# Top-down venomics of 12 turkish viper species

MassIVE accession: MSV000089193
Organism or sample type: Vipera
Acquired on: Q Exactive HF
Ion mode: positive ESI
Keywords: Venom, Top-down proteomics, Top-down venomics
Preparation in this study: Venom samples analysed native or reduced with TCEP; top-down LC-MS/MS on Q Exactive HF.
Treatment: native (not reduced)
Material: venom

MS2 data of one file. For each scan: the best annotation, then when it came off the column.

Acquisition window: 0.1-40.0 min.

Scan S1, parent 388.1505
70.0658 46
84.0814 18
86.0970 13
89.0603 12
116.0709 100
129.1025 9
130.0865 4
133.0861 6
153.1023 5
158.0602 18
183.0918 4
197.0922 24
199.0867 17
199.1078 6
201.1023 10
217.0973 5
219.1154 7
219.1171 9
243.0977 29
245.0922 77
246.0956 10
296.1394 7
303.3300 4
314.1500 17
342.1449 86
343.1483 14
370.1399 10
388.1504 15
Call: Ion C19H22N3O6+, likely [M+H]+ of C19H21N3O6; structure open. Estimated probability 0.99. Retention 6.8 min.
Peak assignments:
70.0658 = C4H8N+
84.0814 = C5H10N+
86.0970 = C5H12N+
89.0603 = C4H9O2+
116.0709 = C5H10NO2+
129.1025 = C6H13N2O+
130.0865 = C6H12NO2+
133.0861 = C6H13O3+
153.1023 = C8H13N2O+
158.0602 = C10H8NO+
197.0922 = C9H13N2O3+ (loss of C10H9NO3)
199.0867 = C12H11N2O+ (loss of C7H11NO5)
199.1078 = C9H15N2O3+ (loss of C10H7NO3)
201.1023 = C12H13N2O+ (loss of C7H9NO5)
217.0973 = C12H13N2O2+ (loss of C7H9NO4)
219.1171 = C17H15+ (loss of C2H7N3O6)
243.0977 = C10H15N2O5+ (loss of C9H7NO)
245.0922 = C13H13N2O3+ (loss of C6H9NO3)
296.1394 = C17H18N3O2+ (loss of C2H4O4)
314.1500 = C17H20N3O3+ (loss of C2H2O3)
342.1449 = C18H20N3O4+ (loss of CH2O2)
370.1399 = C19H20N3O5+ (loss of H2O)
388.1504 = C19H22N3O6+ precursor

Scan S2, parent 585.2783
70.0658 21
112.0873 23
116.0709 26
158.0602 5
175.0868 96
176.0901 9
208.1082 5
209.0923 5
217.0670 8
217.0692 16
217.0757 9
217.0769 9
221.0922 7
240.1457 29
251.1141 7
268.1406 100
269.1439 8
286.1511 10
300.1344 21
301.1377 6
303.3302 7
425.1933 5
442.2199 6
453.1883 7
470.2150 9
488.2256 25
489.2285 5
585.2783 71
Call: Ion C27H37N8O7+, likely [M+H]+ of C27H36N8O7; structure open. Estimated probability 0.95. Retention 8.2 min.
Possible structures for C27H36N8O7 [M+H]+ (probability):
N=C(N)NCCCC(NC(=O)C1CCC(=O)N1)C(=O)NC(Cc1c[nH]c2ccc(O)cc12)C(=O)N1CCCC1C(=O)O (in silico) (21%)
not listed (79%)
Peak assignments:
70.0658 = C4H8N+
112.0873 = C5H10N3+
116.0709 = C5H10NO2+
158.0602 = C10H8NO+
175.0868 = C10H11N2O+
208.1082 = C10H14N3O2+
209.0923 = C10H13N2O3+
217.0757 = C15H9N2+
221.0922 = C11H13N2O3+
240.1457 = C10H18N5O2+
251.1141 = C11H15N4O3+
268.1406 = C11H18N5O3+
286.1511 = C11H20N5O4+
300.1344 = C16H18N3O3+
425.1933 = C21H25N6O4+ (loss of C6H12N2O3)
442.2199 = C21H28N7O4+ (loss of C6H9NO3)
453.1883 = C22H25N6O5+ (loss of C5H12N2O2)
470.2150 = C22H28N7O5+ (loss of C5H9NO2)
488.2256 = C22H30N7O6+ (loss of C5H7NO)
585.2783 = C27H37N8O7+ precursor

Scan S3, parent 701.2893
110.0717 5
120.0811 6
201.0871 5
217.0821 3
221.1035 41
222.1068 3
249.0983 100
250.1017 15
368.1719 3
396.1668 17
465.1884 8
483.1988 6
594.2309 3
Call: Ion C31H41N8O11+, likely [M+H]+ of C31H40N8O11; structure open. Estimated probability 0.95. Retention 7.2 min.
Possible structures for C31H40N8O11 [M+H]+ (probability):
CC(NC(=O)C(CCC(=O)O)NC(=O)C(CO)NC(=O)C(Cc1ccccc1)NC(=O)C(Cc1cnc[nH]1)NC(=O)C1CCC(=O)N1)C(=O)O (in silico) (21%)
not listed (79%)
Peak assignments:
110.0717 = C5H8N3+
120.0811 = C8H10N+
201.0871 = C8H13N2O4+
221.1035 = C10H13N4O2+
249.0983 = C11H13N4O3+

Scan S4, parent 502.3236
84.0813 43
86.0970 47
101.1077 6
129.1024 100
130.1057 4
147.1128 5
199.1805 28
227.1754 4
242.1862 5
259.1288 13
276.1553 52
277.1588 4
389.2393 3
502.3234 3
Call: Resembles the [M+H]+ spectrum of isoleucylisoleucyllysine (CCC(C)C(N)C(=O)NC(C(=O)NC(CCCCN)C(=O)O)C(C)CC, m/z 373.2809); the precursor differs by +C5H7NO3. Formula C23H43N5O7, [M+H]+. Treat the relationship as a lead only. Retention 8.4 min.
Peak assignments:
84.0813 = C5H10N+
86.0970 = C5H12N+
101.1077 = C5H13N2+
129.1024 = C6H13N2O+
147.1128 = C6H15N2O2+
199.1805 = C11H23N2O+
227.1754 = C12H23N2O2+
242.1862 = C12H24N3O2+
259.1288 = C11H19N2O5+
276.1553 = C11H22N3O5+
389.2393 = C17H33N4O6+ (loss of C6H11NO)
502.3234 = C23H44N5O7+ precursor

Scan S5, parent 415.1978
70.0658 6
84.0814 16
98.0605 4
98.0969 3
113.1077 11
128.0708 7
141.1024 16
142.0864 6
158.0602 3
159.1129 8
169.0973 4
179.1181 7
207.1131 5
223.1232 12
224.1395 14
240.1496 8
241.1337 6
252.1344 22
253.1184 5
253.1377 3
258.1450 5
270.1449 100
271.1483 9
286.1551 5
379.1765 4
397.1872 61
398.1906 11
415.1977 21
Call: Level 4: C21H26N4O5 | [M+H]+. Retention 7.4 min.
Peak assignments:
70.0658 = C4H8N+
84.0814 = C5H10N+
113.1077 = C6H13N2+
128.0708 = C6H10NO2+
141.1024 = C7H13N2O+
142.0864 = C7H12NO2+
159.1129 = C7H15N2O2+
169.0973 = C8H13N2O2+
179.1181 = C10H15N2O+
207.1131 = C11H15N2O2+
223.1232 = C15H15N2+ (loss of C6H12N2O5)
224.1395 = C11H18N3O2+ (loss of C10H9NO3)
240.1496 = C15H18N3+ (loss of C6H9NO5)
241.1337 = C15H17N2O+ (loss of C6H10N2O4)
252.1344 = C12H18N3O3+ (loss of C9H9NO2)
253.1184 = C12H17N2O4+ (loss of C9H10N2O)
258.1450 = C11H20N3O4+ (loss of C10H7NO)
270.1449 = C12H20N3O4+ (loss of C9H7NO)
286.1551 = C16H20N3O2+ (loss of C5H7NO3)
379.1765 = C21H23N4O3+ (loss of 2 H2O)
397.1872 = C21H25N4O4+ (loss of H2O)
415.1977 = C21H27N4O5+ precursor

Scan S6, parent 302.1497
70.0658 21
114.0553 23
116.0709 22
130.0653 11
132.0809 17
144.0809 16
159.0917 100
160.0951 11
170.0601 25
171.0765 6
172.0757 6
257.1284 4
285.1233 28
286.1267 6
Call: Formula C16H19N3O3, ion [M+H]+. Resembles trp-pro (NC(Cc1c[nH]c2ccccc12)C(=O)N1CCCC1C(=O)O) but not peak for peak; possibly an isomer. Retention 9.2 min.
Peak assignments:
132.0809 = C9H10N+ (loss of C7H10N2O3)
144.0809 = C10H10N+ (loss of C6H10N2O3)
159.0917 = C10H11N2+ (loss of C6H9NO3)
170.0601 = C11H8NO+ (loss of C5H12N2O2)
257.1284 = C15H17N2O2+ (loss of CH3NO)
285.1233 = C16H17N2O3+ (loss of NH3)

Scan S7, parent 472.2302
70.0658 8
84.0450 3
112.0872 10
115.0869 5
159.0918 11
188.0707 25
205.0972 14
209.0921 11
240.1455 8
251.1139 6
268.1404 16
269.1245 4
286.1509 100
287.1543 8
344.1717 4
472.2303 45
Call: Ion C22H30N7O5+, likely [M+H]+ of C22H29N7O5; structure open. Estimated probability 1.00. Retention 9.0 min.
Peak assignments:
70.0658 = C4H8N+
112.0872 = C5H10N3+
115.0869 = C5H11N2O+
159.0918 = C10H11N2+
188.0707 = C11H10NO2+
205.0972 = C11H13N2O2+
209.0921 = C10H13N2O3+
240.1455 = C10H18N5O2+
251.1139 = C11H15N4O3+
268.1404 = C11H18N5O3+
286.1509 = C11H20N5O4+ (loss of C11H10N2O)
472.2303 = C22H30N7O5+ precursor

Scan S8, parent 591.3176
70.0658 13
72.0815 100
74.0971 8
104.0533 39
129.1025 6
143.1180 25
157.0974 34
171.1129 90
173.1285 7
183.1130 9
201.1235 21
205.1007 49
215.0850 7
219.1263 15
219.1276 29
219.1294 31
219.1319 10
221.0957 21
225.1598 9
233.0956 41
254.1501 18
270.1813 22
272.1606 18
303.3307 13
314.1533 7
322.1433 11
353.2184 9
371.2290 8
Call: Ion C25H47N6O8S+, likely [M+H]+ of C25H46N6O8S; structure open. Likely class: Carboxylic acids and derivatives. Estimated probability 0.95. Retention 8.2 min.
Peak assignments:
70.0658 = C4H8N+
72.0815 = C4H10N+
74.0971 = C4H12N+
104.0533 = C4H10NS+
129.1025 = C6H13N2O+
143.1180 = C7H15N2O+
157.0974 = C7H13N2O2+
171.1129 = C8H15N2O2+
173.1285 = C8H17N2O2+
183.1130 = C9H15N2O2+
201.1235 = C9H17N2O3+
219.1263 = C13H17NO2+•
219.1276 = C8H19N4OS+
225.1598 = C12H21N2O2+
254.1501 = C12H20N3O3+
270.1813 = C13H24N3O3+
272.1606 = C12H22N3O4+
314.1533 = C14H24N3O3S+
371.2290 = C17H31N4O5+

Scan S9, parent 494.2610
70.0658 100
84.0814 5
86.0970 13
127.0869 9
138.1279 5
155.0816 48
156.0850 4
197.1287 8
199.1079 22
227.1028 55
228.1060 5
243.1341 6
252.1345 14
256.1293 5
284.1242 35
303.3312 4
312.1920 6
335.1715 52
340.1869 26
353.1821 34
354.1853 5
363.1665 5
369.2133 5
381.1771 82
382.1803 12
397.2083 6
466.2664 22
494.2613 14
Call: Ion C23H36N5O7+, likely [M+H]+ of C23H35N5O7; structure open. Estimated probability 1.00. Retention 7.9 min.
Peak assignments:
70.0658 = C4H8N+
84.0814 = C5H10N+
86.0970 = C5H12N+
127.0869 = C6H11N2O+
138.1279 = C9H16N+
155.0816 = C7H11N2O2+
197.1287 = C10H17N2O2+
199.1079 = C9H15N2O3+
227.1028 = C10H15N2O4+
243.1341 = C11H19N2O4+
252.1345 = C12H18N3O3+
256.1293 = C11H18N3O4+
284.1242 = C12H18N3O5+
312.1920 = C15H26N3O4+ (loss of C8H10N2O3)
335.1715 = C16H23N4O4+ (loss of C7H13NO3)
340.1869 = C16H26N3O5+ (loss of C7H10N2O2)
353.1821 = C16H25N4O5+ (loss of C7H11NO2)
363.1665 = C17H23N4O5+ (loss of C6H13NO2)
369.2133 = C17H29N4O5+ (loss of C6H7NO2)
381.1771 = C17H25N4O6+ (loss of C6H11NO)
397.2083 = C18H29N4O6+ (loss of C5H7NO)
466.2664 = C22H36N5O6+ (loss of CO)
494.2613 = C23H36N5O7+ precursor

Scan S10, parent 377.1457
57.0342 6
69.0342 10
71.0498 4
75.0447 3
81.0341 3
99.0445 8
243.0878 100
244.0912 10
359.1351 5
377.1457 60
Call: Neutral formula C17H20N4O6 ([M+H]+); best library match Riboflavin, SMILES Cc1cc2nc3c(=O)[nH]c(=O)nc-3n(CC(O)C(O)C(O)CO)c2cc1C. Retention 7.5 min.
Peak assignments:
57.0342 = C3H5O+
69.0342 = C4H5O+
71.0498 = C4H7O+
75.0447 = C3H7O2+
81.0341 = C5H5O+
99.0445 = C5H7O2+
243.0878 = C12H11N4O2+ from *n1c2nc(=O)[nH]c(=O)c-2nc2cc(C)c(C)cc21
359.1351 = C17H19N4O5+ (loss of H2O)
377.1457 = C17H21N4O6+ precursor

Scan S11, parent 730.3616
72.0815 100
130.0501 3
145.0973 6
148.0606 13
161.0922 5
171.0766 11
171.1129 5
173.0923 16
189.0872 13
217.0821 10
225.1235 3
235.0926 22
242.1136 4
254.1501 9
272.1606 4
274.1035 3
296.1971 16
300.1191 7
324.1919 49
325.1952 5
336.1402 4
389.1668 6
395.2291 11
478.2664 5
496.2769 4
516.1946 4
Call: Ion C31H52N7O13+, likely [M+H]+ of C31H51N7O13; structure open. Likely class: Polypeptides. Estimated probability 0.94. Retention 9.0 min.
Peak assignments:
72.0815 = C4H10N+
145.0973 = C6H13N2O2+
148.0606 = C5H10NO4+
161.0922 = C6H13N2O3+
171.0766 = C7H11N2O3+
171.1129 = C8H15N2O2+
173.0923 = C7H13N2O3+
189.0872 = C7H13N2O4+
217.0821 = C8H13N2O5+
235.0926 = C8H15N2O6+
242.1136 = C10H16N3O4+
254.1501 = C12H20N3O3+
272.1606 = C12H22N3O4+
296.1971 = C15H26N3O3+
300.1191 = C12H18N3O6+
324.1919 = C16H26N3O4+

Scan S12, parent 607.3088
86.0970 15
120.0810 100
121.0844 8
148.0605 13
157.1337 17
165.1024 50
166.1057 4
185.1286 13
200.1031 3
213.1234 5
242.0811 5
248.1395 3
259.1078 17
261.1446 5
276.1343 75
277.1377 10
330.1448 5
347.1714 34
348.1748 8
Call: Ion C28H43N6O9+, likely [M+H]+ of C28H42N6O9; structure open. Estimated probability 1.00. Retention 9.3 min.
Peak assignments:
86.0970 = C5H12N+
120.0810 = C8H10N+
148.0605 = C5H10NO4+
157.1337 = C8H17N2O+
165.1024 = C9H13N2O+
185.1286 = C9H17N2O2+
213.1234 = C10H17N2O3+
242.0811 = C14H12NO3+
259.1078 = C14H15N2O3+
261.1446 = C11H21N2O5+
276.1343 = C14H18N3O3+
330.1448 = C17H20N3O4+

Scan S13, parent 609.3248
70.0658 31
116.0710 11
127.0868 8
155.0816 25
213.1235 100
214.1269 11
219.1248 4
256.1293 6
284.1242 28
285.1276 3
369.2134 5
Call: Ion C28H45N6O9+, likely [M+H]+ of C28H44N6O9; structure open. Likely class: Polypeptides. Estimated probability 0.99. Retention 6.8 min.
Peak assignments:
70.0658 = C4H8N+
116.0710 = C5H10NO2+
127.0868 = C6H11N2O+
155.0816 = C7H11N2O2+
213.1235 = C10H17N2O3+
256.1293 = C11H18N3O4+
284.1242 = C12H18N3O5+

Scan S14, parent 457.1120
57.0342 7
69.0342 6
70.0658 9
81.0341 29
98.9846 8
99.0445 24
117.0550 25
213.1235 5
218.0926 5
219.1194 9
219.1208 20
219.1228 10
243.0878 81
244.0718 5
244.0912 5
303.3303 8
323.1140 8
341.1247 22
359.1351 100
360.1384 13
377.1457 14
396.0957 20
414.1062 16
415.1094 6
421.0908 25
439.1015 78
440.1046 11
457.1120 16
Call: C17H21N4O9P, [M+H]+: flavin mononucleotide or an isomer (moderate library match). Cc1cc2nc3c(=O)[nH]c(=O)nc-3n(CC(O)C(O)C(O)COP(=O)(O)O)c2cc1C. Retention 6.1 min.
Peak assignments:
57.0342 = C3H5O+
69.0342 = C4H5O+
70.0658 = C4H8N+
81.0341 = C5H5O+
98.9846 = H4O4P+
99.0445 = C5H7O2+
117.0550 = C5H9O3+
243.0878 = C12H11N4O2+
359.1351 = C17H19N4O5+ (loss of H3PO4)
377.1457 = C17H21N4O6+ (loss of HPO3)
396.0957 = C16H19N3O7P+ (loss of CH3NO2)
414.1062 = C16H21N3O8P+ (loss of HNCO)
421.0908 = C17H18N4O7P+ (loss of 2 H2O)
439.1015 = C17H20N4O8P+ (loss of H2O)
457.1120 = C17H22N4O9P+ precursor

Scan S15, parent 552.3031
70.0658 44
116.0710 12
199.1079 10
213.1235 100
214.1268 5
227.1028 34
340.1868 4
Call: Ion C26H42N5O8+, likely [M+H]+ of C26H41N5O8; structure open. Estimated probability 1.00. Retention 6.5 min.
Peak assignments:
70.0658 = C4H8N+
116.0710 = C5H10NO2+
199.1079 = C9H15N2O3+
213.1235 = C10H17N2O3+
227.1028 = C10H15N2O4+
340.1868 = C16H26N3O5+

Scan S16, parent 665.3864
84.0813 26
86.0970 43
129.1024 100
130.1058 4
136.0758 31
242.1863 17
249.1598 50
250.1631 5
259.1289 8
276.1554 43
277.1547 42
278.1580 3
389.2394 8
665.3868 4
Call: Ion C32H53N6O9+, likely [M+H]+ of C32H52N6O9; structure open. Estimated probability 1.00. Retention 8.5 min.
Peak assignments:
84.0813 = C5H10N+
86.0970 = C5H12N+
129.1024 = C6H13N2O+
136.0758 = C8H10NO+
242.1863 = C12H24N3O2+
249.1598 = C14H21N2O2+
259.1289 = C11H19N2O5+
276.1554 = C11H22N3O5+
277.1547 = C15H21N2O3+
389.2394 = C17H33N4O6+
665.3868 = C32H53N6O9+ precursor

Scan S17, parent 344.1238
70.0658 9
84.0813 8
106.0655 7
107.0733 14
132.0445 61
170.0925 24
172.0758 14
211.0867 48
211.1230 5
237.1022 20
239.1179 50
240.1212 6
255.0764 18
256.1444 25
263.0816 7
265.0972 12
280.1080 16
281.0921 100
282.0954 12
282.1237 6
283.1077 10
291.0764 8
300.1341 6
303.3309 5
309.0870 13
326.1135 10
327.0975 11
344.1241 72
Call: Ion formula C17H18N3O5+; adduct and structure open. Estimated probability 1.00. Retention 8.6 min.
Peak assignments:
70.0658 = C4H8N+
84.0813 = C5H10N+
106.0655 = C7H8N+
107.0733 = C7H9N+•
132.0445 = C8H6NO+
170.0925 = C7H12N3O2+ (loss of C10H6O3)
172.0758 = C11H10NO+ (loss of C6H8N2O4)
211.0867 = C13H11N2O+ (loss of C4H7NO4)
211.1230 = C14H15N2+ (loss of C3H3NO5)
237.1022 = C15H13N2O+ (loss of C2H5NO4)
239.1179 = C15H15N2O+ (loss of C2H3NO4)
255.0764 = C14H11N2O3+ (loss of C3H7NO2)
256.1444 = C15H18N3O+ (loss of C2O4)
263.0816 = C16H11N2O2+ (loss of CH7NO3)
265.0972 = C16H13N2O2+ (loss of CH5NO3)
280.1080 = C16H14N3O2+ (loss of CH2O2 + H2O)
281.0921 = C16H13N2O3+ (loss of CH5NO2)
282.1237 = C16H16N3O2+ (loss of CH2O3)
283.1077 = C16H15N2O3+ (loss of CH3NO2)
291.0764 = C17H11N2O3+ (loss of 2 H2O + NH3)
300.1341 = C16H18N3O3+ (loss of CO2)
309.0870 = C17H13N2O4+ (loss of H2O + NH3)
326.1135 = C17H16N3O4+ (loss of H2O)
327.0975 = C17H15N2O5+ (loss of NH3)
344.1241 = C17H18N3O5+ precursor

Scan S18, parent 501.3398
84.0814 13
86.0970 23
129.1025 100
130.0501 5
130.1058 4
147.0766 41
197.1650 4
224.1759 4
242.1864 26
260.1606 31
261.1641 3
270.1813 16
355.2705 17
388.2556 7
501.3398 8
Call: Ion C23H45N6O6+, likely [M+H]+ of C23H44N6O6; structure open. Estimated probability 1.00. Retention 7.1 min.
Possible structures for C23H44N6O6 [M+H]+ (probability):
CCC(C)C(N)C(=O)NC(CCCCN)C(=O)NC(CC(C)C)C(=O)NC(CCC(N)=O)C(=O)O (in silico) (7%)
CCC(C)C(N)C(=O)NC(CCCCN)C(=O)NC(C(=O)NC(CCC(N)=O)C(=O)O)C(C)CC (in silico) (3%)
not listed (90%)
Peak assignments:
84.0814 = C5H10N+
86.0970 = C5H12N+
129.1025 = C6H13N2O+
130.0501 = C5H8NO3+
147.0766 = C5H11N2O3+
197.1650 = C11H21N2O+
242.1864 = C12H24N3O2+
260.1606 = C11H22N3O4+
270.1813 = C13H24N3O3+
355.2705 = C18H35N4O3+ (loss of C5H10N2O3)
388.2556 = C17H34N5O5+ (loss of C6H11NO)
501.3398 = C23H45N6O6+ precursor

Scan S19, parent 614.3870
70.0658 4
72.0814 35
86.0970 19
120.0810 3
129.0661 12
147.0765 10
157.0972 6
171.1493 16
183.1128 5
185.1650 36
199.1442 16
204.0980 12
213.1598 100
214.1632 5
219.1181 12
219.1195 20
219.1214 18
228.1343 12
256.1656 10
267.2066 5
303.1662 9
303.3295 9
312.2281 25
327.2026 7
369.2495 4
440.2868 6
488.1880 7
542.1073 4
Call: Ion C28H52N7O8+, likely [M+H]+ of C28H51N7O8; structure open. Estimated probability 0.97. Retention 8.7 min.
Peak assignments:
72.0814 = C4H10N+
86.0970 = C5H12N+
129.0661 = C5H9N2O2+
147.0765 = C5H11N2O3+
157.0972 = C7H13N2O2+
171.1493 = C9H19N2O+
183.1128 = C9H15N2O2+
185.1650 = C10H21N2O+
199.1442 = C10H19N2O2+
204.0980 = C7H14N3O4+
213.1598 = C11H21N2O2+
219.1195 = C6H15N6O3+
228.1343 = C10H18N3O3+
256.1656 = C12H22N3O3+
267.2066 = C15H27N2O2+
303.1662 = C12H23N4O5+
312.2281 = C16H30N3O3+
440.2868 = C21H38N5O5+ (loss of C7H14N2O3)

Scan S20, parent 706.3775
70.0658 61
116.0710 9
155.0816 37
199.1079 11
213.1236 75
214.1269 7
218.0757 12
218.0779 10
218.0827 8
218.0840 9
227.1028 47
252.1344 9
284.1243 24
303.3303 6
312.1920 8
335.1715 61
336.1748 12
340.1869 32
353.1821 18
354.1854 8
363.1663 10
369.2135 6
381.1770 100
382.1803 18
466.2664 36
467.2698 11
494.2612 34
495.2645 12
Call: Ion C33H52N7O10+, likely [M+H]+ of C33H51N7O10; structure open. Estimated probability 0.96. Retention 7.8 min.
Peak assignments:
70.0658 = C4H8N+
116.0710 = C5H10NO2+
155.0816 = C7H11N2O2+
199.1079 = C9H15N2O3+
213.1236 = C10H17N2O3+
227.1028 = C10H15N2O4+
252.1344 = C12H18N3O3+
284.1243 = C12H18N3O5+
312.1920 = C15H26N3O4+
340.1869 = C16H26N3O5+
494.2612 = C23H36N5O7+

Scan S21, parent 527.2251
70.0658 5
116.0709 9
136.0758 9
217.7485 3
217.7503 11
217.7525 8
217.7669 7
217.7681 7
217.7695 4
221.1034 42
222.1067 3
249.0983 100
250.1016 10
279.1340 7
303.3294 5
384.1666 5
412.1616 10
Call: Ion C25H31N6O7+, likely [M+H]+ of C25H30N6O7; structure open. Likely class: Polypeptides. Estimated probability 0.97. Retention 6.2 min.
Possible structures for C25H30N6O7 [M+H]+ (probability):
O=C1CCC(C(=O)NC(Cc2cnc[nH]2)C(=O)NC(Cc2ccc(O)cc2)C(=O)N2CCCC2C(=O)O)N1 (in silico) (21%)
not listed (79%)
Peak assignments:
70.0658 = C4H8N+
116.0709 = C5H10NO2+
136.0758 = C8H10NO+
221.1034 = C10H13N4O2+
249.0983 = C11H13N4O3+
279.1340 = C14H19N2O4+
384.1666 = C19H22N5O4+ (loss of C6H9NO3)
412.1616 = C20H22N5O5+ (loss of C5H9NO2)
